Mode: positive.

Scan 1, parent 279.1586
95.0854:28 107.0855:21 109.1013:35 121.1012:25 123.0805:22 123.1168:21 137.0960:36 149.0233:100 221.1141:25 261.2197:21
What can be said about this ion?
Composition C16H23O4+; not identified further. Eluted at 89.2 min.
Ranked candidates for C16H22O4 [M+H]+: Dibutyl phthalate, CCCCOC(=O)c1ccccc1C(=O)OCCCC: 0.07; Octyl hydrogen phthalate, CCCCCCCCOC(=O)c1ccccc1C(=O)O: 0.03; none of these: 0.90
Annotated peaks: 95.0854: C7H11+; 107.0855: C8H11+; 109.1013: C8H13+; 121.1012: C9H13+; 123.0805: C8H11O+; 123.1168: C9H15+; 137.0960: C9H13O+; 149.0233: C8H5O3+

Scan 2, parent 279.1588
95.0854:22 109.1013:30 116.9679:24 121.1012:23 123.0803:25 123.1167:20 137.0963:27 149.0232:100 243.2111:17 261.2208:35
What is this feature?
Ion C16H23O4+, likely [M+H]+ of C16H22O4; structure open. Likely class: Benzene and substituted derivatives. Eluted at 78.3 min.
Ranked candidates for C16H22O4 [M+H]+: Dibutyl phthalate, CCCCOC(=O)c1ccccc1C(=O)OCCCC: 0.30; Diisobutyl phthalate, CC(C)COC(=O)c1ccccc1C(=O)OCC(C)C: 0.06; MEHP, CCCCC(CC)COC(=O)c1ccccc1C(=O)O: 0.04; none of these: 0.60
Annotated peaks: 95.0854: C7H11+; 109.1013: C8H13+; 121.1012: C9H13+; 123.0803: C8H11O+; 123.1167: C9H15+; 137.0963: C9H13O+; 149.0232: C8H5O3+

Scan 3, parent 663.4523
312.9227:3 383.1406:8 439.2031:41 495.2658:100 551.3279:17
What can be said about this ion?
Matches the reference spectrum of Tris(2,4-di-tert-butylphenyl)phosphate. Formula C42H63O4P, ion [M+H]+, structure CC(C)(C)c1ccc(OP(=O)(Oc2ccc(C(C)(C)C)cc2C(C)(C)C)Oc2ccc(C(C)(C)C)cc2C(C)(C)C)c(C(C)(C)C)c1. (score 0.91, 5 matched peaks). Eluted at 88.8 min.
Annotated peaks: 383.1406: C22H24O4P+; 439.2031: C26H32O4P+; 495.2658: C30H40O4P+; 551.3279: C34H48O4P+

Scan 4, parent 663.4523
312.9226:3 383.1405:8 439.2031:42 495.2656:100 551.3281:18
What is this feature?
Putatively Tris(2,4-di-tert-butylphenyl)phosphate (C42H63O4P, [M+H]+): CC(C)(C)c1ccc(OP(=O)(Oc2ccc(C(C)(C)C)cc2C(C)(C)C)Oc2ccc(C(C)(C)C)cc2C(C)(C)C)c(C(C)(C)C)c1 Regioisomers cannot be ruled out by MS2. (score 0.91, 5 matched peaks). Eluted at 89.8 min.
Annotated peaks: 383.1405: C22H24O4P+; 439.2031: C26H32O4P+; 495.2656: C30H40O4P+; 551.3281: C34H48O4P+

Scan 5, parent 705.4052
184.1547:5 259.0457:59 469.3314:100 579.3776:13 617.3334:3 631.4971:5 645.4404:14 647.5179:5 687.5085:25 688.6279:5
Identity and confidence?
Unassigned. Eluted at 87.0 min.

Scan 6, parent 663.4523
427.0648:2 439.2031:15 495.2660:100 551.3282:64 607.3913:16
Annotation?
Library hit: Tris(2,4-di-tert-butylphenyl)phosphate; C42H63O4P; [M+H]+; CC(C)(C)c1ccc(OP(=O)(Oc2ccc(C(C)(C)C)cc2C(C)(C)C)Oc2ccc(C(C)(C)C)cc2C(C)(C)C)c(C(C)(C)C)c1. No standard was run, so an isomer is possible. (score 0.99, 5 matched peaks). Eluted at 81.6 min.
Annotated peaks: 439.2031: C26H32O4P+; 495.2660: C30H40O4P+; 551.3282: C34H48O4P+; 607.3913: C38H56O4P+

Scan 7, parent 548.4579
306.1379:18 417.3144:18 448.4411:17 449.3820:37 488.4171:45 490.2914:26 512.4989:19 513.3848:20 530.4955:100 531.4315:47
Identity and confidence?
Unknown. Eluted at 88.0 min.

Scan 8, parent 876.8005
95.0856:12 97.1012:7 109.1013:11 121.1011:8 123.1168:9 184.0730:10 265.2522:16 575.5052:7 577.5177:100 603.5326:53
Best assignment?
triacylglycerol; TG 52:2; C55H102O6; [M+NH4]+. Only the total of carbons and double bonds is known. Eluted at 79.1 min.
Annotated peaks: 95.0856: C7H11+; 97.1012: C7H13+; 109.1013: C8H13+; 121.1011: C9H13+; 123.1168: C9H15+; 265.2522: C18H33O+; 575.5052: C37H67O4+; 577.5177: C37H69O4+; 603.5326: C39H71O4+

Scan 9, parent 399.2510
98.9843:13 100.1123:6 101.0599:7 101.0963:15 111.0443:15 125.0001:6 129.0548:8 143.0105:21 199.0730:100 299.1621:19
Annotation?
Formula C18H39O7P, ion [M+H]+. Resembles Tri(butoxyethyl)phosphate (CCCCOCCOP(=O)(OCCOCCCC)OCCOCCCC) but not peak for peak; possibly an isomer. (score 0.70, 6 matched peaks). Eluted at 77.9 min.
Annotated peaks: 98.9843: H4O4P+; 101.0963: C6H13O+; 125.0001: C2H6O4P+; 143.0105: C2H8O5P+; 199.0730: C6H16O5P+; 299.1621: C12H28O6P+

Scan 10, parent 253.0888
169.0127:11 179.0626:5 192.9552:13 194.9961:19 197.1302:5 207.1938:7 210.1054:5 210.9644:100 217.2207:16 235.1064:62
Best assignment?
No confident match or formula. Eluted at 81.1 min.

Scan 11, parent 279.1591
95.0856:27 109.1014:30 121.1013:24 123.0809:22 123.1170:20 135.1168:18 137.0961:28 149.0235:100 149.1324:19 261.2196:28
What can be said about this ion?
Ion C16H23O4+, likely [M+H]+ of C16H22O4; structure open. Likely class: Benzene and substituted derivatives. Eluted at 80.5 min.
Ranked candidates for C16H22O4 [M+H]+: Dibutyl phthalate, CCCCOC(=O)c1ccccc1C(=O)OCCCC: 0.20; MEHP, CCCCC(CC)COC(=O)c1ccccc1C(=O)O: 0.06; Diisobutyl phthalate, CC(C)COC(=O)c1ccccc1C(=O)OCC(C)C: 0.05; Octyl hydrogen phthalate, CCCCCCCCOC(=O)c1ccccc1C(=O)O: 0.05; none of these: 0.64
Annotated peaks: 95.0856: C7H11+; 109.1014: C8H13+; 121.1013: C9H13+; 123.0809: C8H11O+; 123.1170: C9H15+; 135.1168: C10H15+; 137.0961: C9H13O+; 149.0235: C8H5O3+; 149.1324: C11H17+

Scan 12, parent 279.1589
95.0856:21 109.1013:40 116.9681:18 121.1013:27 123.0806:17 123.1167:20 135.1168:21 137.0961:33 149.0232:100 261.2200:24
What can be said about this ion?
Composition C16H23O4+; not identified further. Eluted at 84.9 min.
Annotated peaks: 95.0856: C7H11+; 109.1013: C8H13+; 121.1013: C9H13+; 123.0806: C8H11O+; 123.1167: C9H15+; 135.1168: C10H15+; 137.0961: C9H13O+; 149.0232: C8H5O3+

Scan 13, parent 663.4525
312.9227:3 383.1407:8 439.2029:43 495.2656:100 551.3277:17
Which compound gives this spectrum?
Level 2: Tris(2,4-di-tert-butylphenyl)phosphate | C42H63O4P | [M+H]+ | CC(C)(C)c1ccc(OP(=O)(Oc2ccc(C(C)(C)C)cc2C(C)(C)C)Oc2ccc(C(C)(C)C)cc2C(C)(C)C)c(C(C)(C)C)c1. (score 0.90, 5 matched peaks). Eluted at 86.7 min.
Annotated peaks: 383.1407: C22H24O4P+; 439.2029: C26H32O4P+; 495.2656: C30H40O4P+; 551.3277: C34H48O4P+

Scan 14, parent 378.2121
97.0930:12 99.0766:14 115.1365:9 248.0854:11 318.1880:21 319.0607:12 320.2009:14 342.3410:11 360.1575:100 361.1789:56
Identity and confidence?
No confident match or formula. Eluted at 85.9 min.

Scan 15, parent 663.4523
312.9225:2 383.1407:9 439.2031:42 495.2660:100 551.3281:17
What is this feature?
Putatively Tris(2,4-di-tert-butylphenyl)phosphate (C42H63O4P, [M+H]+): O(c1ccc(C(C)(C)C)cc1C(C)(C)C)P(=O)(Oc1ccc(C(C)(C)C)cc1C(C)(C)C)Oc1ccc(C(C)(C)C)cc1C(C)(C)C. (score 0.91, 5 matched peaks). Eluted at 84.6 min.
Annotated peaks: 383.1407: C22H24O4P+; 439.2031: C26H32O4P+; 495.2660: C30H40O4P+; 551.3281: C34H48O4P+

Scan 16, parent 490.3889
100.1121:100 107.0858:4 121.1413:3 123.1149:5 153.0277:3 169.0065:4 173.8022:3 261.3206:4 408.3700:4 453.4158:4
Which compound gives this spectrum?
Composition C30H52NO4+; not identified further. Eluted at 85.3 min.
Ranked candidates for C30H51NO4 [M+H]+: CC1CCCN(C(=O)CCC(C)C2CCC3C4C(O)CC5CC(O)CCC5(C)C4CC(O)C23C)C1: 0.11; CC(CCC(=O)NC1CCCCC1)C1CCC2C3C(O)CC4CC(O)CCC4(C)C3CC(O)C12C: 0.10; none of these: 0.79
Annotated peaks: 100.1121: C6H14N+; 107.0858: C8H11+

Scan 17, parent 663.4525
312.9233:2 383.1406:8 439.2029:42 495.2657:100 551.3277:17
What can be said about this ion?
Tris(2,4-di-tert-butylphenyl)phosphate, C42H63O4P, [M+H]+, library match (level 2). SMILES CC(C)(C)c1ccc(OP(=O)(Oc2ccc(C(C)(C)C)cc2C(C)(C)C)Oc2ccc(C(C)(C)C)cc2C(C)(C)C)c(C(C)(C)C)c1 No standard was run, so an isomer is possible. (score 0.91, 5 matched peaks). Eluted at 85.7 min.
Annotated peaks: 383.1406: C22H24O4P+; 439.2029: C26H32O4P+; 495.2657: C30H40O4P+; 551.3277: C34H48O4P+

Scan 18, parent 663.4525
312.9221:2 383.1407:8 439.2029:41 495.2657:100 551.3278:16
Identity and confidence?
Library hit: Tris(2,4-di-tert-butylphenyl)phosphate; C42H63O4P; [M+H]+; CC(C)(C)c1ccc(OP(=O)(Oc2ccc(C(C)(C)C)cc2C(C)(C)C)Oc2ccc(C(C)(C)C)cc2C(C)(C)C)c(C(C)(C)C)c1. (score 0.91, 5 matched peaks). Eluted at 80.6 min.
Annotated peaks: 383.1407: C22H24O4P+; 439.2029: C26H32O4P+; 495.2657: C30H40O4P+; 551.3278: C34H48O4P+

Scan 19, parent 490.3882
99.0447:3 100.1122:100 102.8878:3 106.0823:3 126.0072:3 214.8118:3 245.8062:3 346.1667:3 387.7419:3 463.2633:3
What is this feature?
Composition C30H52NO4+; not identified further. Eluted at 81.1 min.
Annotated peaks: 100.1122: C6H14N+

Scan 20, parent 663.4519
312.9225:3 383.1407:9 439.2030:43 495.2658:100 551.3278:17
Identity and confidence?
C42H63O4P, seen as [M+H]+. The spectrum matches Tris(2,4-di-tert-butylphenyl)phosphate, CC(C)(C)c1ccc(OP(=O)(Oc2ccc(C(C)(C)C)cc2C(C)(C)C)Oc2ccc(C(C)(C)C)cc2C(C)(C)C)c(C(C)(C)C)c1 (MSI level 2). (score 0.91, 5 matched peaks). Eluted at 87.7 min.
Annotated peaks: 383.1407: C22H24O4P+; 439.2030: C26H32O4P+; 495.2658: C30H40O4P+; 551.3278: C34H48O4P+

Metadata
Source: Mus musculus
Instrument: LTQ Orbitrap Velos Pro
Study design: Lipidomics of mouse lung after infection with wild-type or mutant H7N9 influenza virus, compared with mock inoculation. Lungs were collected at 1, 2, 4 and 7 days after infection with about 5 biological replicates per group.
Material: lung
Treatment: mock inoculation (PBS)
Method: lipidomics LC-MS/MS positive mode, LTQ Orbitrap Velos Pro
Time: 1 days
Study: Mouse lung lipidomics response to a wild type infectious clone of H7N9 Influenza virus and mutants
